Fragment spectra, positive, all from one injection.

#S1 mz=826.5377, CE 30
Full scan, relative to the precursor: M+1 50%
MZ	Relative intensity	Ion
125.000	2
184.073	100	C5H15NO4P+
ID: Lipid PC 40:10 (C48H76NO8P, [M+H]+); chains and positions are not fixed. (p = 0.99). Retention 6.7 min.

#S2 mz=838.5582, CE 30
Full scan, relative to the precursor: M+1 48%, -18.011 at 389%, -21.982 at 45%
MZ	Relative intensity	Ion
125.000	3
154.057	2
184.052	4
184.073	100	C5H15NO4P+
185.077	5
473.272	2
475.426	3
591.833	2
ID: The ion is C46H81NO10P+. Class: Glycerophospholipids. (p = 0.97). Retention 6.7 min.

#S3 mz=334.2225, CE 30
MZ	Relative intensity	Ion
97.065	100	C6H9O+
111.080	43	C7H11O+
113.060	46	C6H9O2+
153.915	27
157.984	27
161.802	27
ID: The ion is C16H32NO6+. (p = 0.97). Retention 6.7 min.

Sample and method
MS platform: Thermo Orbitrap ID-X Tribrid
Run type: pooled QC
Method: positive mode lipidomics, C18
Sample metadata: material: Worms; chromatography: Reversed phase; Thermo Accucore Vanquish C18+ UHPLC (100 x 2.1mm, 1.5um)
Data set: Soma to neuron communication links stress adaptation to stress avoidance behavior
